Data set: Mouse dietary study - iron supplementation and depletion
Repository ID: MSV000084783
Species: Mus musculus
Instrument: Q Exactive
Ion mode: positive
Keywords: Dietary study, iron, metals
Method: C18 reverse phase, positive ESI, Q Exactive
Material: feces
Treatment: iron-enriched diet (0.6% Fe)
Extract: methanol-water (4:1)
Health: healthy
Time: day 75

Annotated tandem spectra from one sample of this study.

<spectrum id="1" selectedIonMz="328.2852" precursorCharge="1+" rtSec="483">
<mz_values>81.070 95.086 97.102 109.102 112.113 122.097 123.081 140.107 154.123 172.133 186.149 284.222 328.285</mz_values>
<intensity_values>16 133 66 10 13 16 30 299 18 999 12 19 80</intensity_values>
<assignment>"" "C7H11+" "C7H13+" "" "" "" "" "C8H14NO+" "" "C9H18NO2+" "" "" "C19H38NO3+ precursor"</assignment>
</spectrum>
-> The ion is C19H38NO3+. Estimated probability 1.00.

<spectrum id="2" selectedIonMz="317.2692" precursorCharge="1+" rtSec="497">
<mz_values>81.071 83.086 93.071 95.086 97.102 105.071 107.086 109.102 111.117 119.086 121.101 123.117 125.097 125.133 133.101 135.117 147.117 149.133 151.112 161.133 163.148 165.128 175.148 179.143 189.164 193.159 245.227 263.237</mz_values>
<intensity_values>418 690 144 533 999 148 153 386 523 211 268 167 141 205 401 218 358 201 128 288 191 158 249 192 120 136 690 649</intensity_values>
<assignment>"C6H9+" "C6H11+" "C7H9+" "C7H11+" "C7H13+" "C8H9+" "C8H11+" "C8H13+" "C8H15+" "C9H11+" "C9H13+" "C9H15+" "C8H13O+" "C9H17+" "C10H13+" "C10H15+" "C11H15+" "C11H17+" "C10H15O+" "C12H17+" "C12H19+" "C11H17O+" "" "" "" "" "C18H29+ (loss of H8O4)" "C18H31O+ (loss of 3 H2O)"</assignment>
</spectrum>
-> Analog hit: 8-hydroxy-8-(3-octyloxiran-2-yl)octanoic acid | CCCCCCCCC1OC1C(O)CCCCCCC(=O)O | [M+H]+ | delta +2.0157 | +H2. Likely C18H36O4, observed as [M+H]+. Treat the relationship as a lead only.

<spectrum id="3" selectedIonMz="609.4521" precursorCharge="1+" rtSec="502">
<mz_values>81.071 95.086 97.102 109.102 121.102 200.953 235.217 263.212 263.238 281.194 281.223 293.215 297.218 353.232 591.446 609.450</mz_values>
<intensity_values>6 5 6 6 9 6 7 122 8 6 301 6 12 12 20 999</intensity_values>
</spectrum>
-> Unassigned.

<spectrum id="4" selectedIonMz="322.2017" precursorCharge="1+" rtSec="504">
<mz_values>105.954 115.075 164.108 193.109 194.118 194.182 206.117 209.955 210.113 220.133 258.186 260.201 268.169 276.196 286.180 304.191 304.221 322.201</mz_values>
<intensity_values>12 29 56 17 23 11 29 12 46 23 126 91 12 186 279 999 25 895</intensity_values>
<assignment>"" "" "C10H14NO+" "" "" "" "" "" "C11H16NO3+" "" "C17H24NO+ (loss of CH2O2 + H2O)" "C17H26NO+ (loss of CH2O3)" "" "C17H26NO2+ (loss of CH2O2)" "C18H24NO2+ (loss of 2 H2O)" "C18H26NO3+ (loss of H2O)" "" "C18H28NO4+ precursor"</assignment>
</spectrum>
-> Likely formula C18H27NO4 ([M+H]+, ion C18H28NO4+). Estimated probability 0.99.

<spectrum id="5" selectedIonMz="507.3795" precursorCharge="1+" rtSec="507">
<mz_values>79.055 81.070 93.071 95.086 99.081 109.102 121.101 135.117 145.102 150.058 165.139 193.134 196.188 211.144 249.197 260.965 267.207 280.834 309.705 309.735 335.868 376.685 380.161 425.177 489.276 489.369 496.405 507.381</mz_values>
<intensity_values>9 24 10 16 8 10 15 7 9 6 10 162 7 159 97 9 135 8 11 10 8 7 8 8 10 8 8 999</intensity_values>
<assignment>"C6H7+" "C6H9+" "C7H9+" "C7H11+" "C6H11O+" "C8H13+" "C9H13+" "C10H15+" "C11H13+" "" "C10H17N2+" "C11H17N2O+" "" "C11H19N2O2+" "C15H25N2O+" "" "C15H27N2O2+" "" "" "" "" "" "" "" "" "C29H49N2O4+ (loss of H2O)" "" "C29H51N2O5+ precursor"</assignment>
</spectrum>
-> Formula C29H50N2O5 ([M+H]+), rings plus double bonds: 6. No structure assigned.

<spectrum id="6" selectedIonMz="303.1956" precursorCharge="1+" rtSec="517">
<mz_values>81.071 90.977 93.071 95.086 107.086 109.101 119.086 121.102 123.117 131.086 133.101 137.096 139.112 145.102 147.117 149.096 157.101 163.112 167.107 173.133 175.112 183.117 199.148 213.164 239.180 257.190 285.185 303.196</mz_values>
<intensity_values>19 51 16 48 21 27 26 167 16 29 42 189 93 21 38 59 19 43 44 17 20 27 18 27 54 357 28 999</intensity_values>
<assignment>"C6H9+" "" "C7H9+" "C7H11+" "C8H11+" "C8H13+" "C9H11+" "C9H13+" "C9H15+" "C10H11+" "C10H13+" "C9H13O+" "C9H15O+" "C11H13+" "C11H15+" "C10H13O+" "C12H13+" "C11H15O+" "C10H15O2+" "C13H17+" "C12H15O+" "C14H15+" "" "C16H21+ (loss of C3H6O3)" "C18H23+ (loss of CH2O2 + H2O)" "C18H25O+ (loss of CH2O2)" "C19H25O2+ (loss of H2O)" "C19H27O3+ precursor"</assignment>
</spectrum>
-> Likely formula C19H26O3 ([M+H]+, ion C19H27O3+). Likely class: Prenol lipids. Estimated probability 0.80.
Candidates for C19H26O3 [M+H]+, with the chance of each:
CC1(C(=O)O)CCCC2(C)C3=CCC4CC3(CCC12)CC4=O 0.14
CC12CCCC3(COC1=O)C1CCC4CC1(CCC23)CC4=O 0.10
CC12CCCC3(OC1=O)C2CCC12CC(=O)C(CCC13C)C2 0.05
other 0.71

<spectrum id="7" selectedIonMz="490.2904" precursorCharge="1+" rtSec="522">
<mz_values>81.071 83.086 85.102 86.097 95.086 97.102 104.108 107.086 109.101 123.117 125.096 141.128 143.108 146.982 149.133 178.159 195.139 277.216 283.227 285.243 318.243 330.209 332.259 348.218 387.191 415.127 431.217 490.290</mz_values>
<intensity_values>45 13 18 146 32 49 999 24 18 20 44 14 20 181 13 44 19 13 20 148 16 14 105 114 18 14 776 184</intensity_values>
<assignment>"" "" "" "C5H12N+" "" "" "C5H14NO+" "" "" "" "" "" "" "C2H5NaO4P+" "" "" "" "" "" "C17H33O3+" "" "" "" "" "C17H33NaO6P+" "" "C19H37NaO7P+ (loss of C3H9N)" "C22H46NNaO7P+ precursor"</assignment>
</spectrum>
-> C22H46NO7P, seen as [M+Na]+: LPC 14:0. (lysophosphatidylcholine)

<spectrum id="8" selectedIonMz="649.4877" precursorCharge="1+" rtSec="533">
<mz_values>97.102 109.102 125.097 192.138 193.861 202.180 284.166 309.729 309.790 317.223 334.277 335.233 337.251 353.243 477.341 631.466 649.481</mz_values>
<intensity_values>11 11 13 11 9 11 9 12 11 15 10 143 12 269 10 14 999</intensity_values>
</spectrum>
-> Unassigned.

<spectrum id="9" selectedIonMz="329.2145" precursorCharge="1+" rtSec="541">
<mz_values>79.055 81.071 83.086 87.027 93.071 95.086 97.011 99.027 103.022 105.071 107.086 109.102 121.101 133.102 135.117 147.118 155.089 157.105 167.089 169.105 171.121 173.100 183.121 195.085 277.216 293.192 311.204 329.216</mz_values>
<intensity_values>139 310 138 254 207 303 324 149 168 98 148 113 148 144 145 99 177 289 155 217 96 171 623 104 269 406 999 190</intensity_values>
<assignment>"C6H7+" "C6H9+" "C6H11+" "C4H7S+" "C7H9+" "C7H11+" "C5H5S+" "C5H7S+" "C4H7OS+" "C8H9+" "C8H11+" "C8H13+" "C9H13+" "C10H13+" "C10H15+" "C11H15+" "C9H15S+" "C9H17S+" "C10H15S+" "C10H17S+" "C10H19S+" "C9H17OS+" "C11H19S+" "" "C18H29O2+ (loss of H4OS)" "" "C18H31O2S+ (loss of H2O)" "C18H33O3S+ precursor"</assignment>
</spectrum>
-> The ion is C18H33O3S+. Estimated probability 0.91.

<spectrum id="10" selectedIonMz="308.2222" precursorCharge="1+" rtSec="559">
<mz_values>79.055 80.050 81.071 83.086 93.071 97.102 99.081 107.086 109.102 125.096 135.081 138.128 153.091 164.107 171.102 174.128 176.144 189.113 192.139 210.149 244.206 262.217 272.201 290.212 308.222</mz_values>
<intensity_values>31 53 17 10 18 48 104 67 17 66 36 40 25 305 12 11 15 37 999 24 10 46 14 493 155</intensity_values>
<assignment>"" "C5H6N+" "" "" "" "C7H13+" "C6H11O+" "C8H11+" "" "C8H13O+" "" "C9H16N+" "" "C10H14NO+" "" "" "" "" "C12H18NO+" "" "" "C17H28NO+ (loss of CH2O2)" "" "C18H28NO2+ (loss of H2O)" "C18H30NO3+ precursor"</assignment>
</spectrum>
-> Likely formula C18H29NO3 ([M+H]+, ion C18H30NO3+). Estimated probability 0.97.
Candidates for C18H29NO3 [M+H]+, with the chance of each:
CCCCCc1ccc(C(=O)CCCCCCCC(=O)O)[nH]1 (in silico) 0.18
other 0.82

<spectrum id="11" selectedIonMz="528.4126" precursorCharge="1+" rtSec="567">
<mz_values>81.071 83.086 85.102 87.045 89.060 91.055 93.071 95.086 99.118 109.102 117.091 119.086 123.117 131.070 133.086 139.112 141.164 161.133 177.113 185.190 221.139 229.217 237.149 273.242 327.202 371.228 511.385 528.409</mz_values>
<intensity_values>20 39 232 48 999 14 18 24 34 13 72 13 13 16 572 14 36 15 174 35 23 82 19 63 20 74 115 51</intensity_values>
<assignment>"" "" "C6H13+" "C4H7O2+" "C4H9O2+" "" "" "" "" "" "C6H13O2+" "" "" "" "C6H13O3+" "" "" "" "C8H17O4+" "" "" "C14H29O2+" "" "C16H33O3+" "" "C16H35O9+" "C26H55O9+ (loss of NH3)" "C26H58NO9+ precursor"</assignment>
</spectrum>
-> Likely formula C26H54O9 ([M+NH4]+, ion C26H58NO9+). Likely class: Organooxygen compounds. Estimated probability 1.00.
Candidates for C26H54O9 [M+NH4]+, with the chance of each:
CCCCCCCCCCOCCOCCOCCOCCOCCOCCOCCOCCO 0.46
CC(C)CCCCCCCOCCOCCOCCOCCOCCOCCOCCOCCO 0.05
other 0.49

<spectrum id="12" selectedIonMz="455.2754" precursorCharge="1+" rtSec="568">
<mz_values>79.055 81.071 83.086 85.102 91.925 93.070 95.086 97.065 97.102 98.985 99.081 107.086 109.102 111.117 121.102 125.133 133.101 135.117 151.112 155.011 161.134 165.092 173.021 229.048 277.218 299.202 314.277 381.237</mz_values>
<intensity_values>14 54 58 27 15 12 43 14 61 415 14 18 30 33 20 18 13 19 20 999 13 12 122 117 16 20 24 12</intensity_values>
<assignment>"" "C6H9+" "C6H11+" "" "" "" "C7H11+" "" "C7H13+" "H4O4P+" "" "" "" "" "" "" "" "" "" "C3H8O5P+" "" "" "C3H10O6P+" "C6H14O7P+" "" "" "" ""</assignment>
</spectrum>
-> The ion is C21H44O8P+. Likely class: Glycerophospholipids. Estimated probability 0.98.
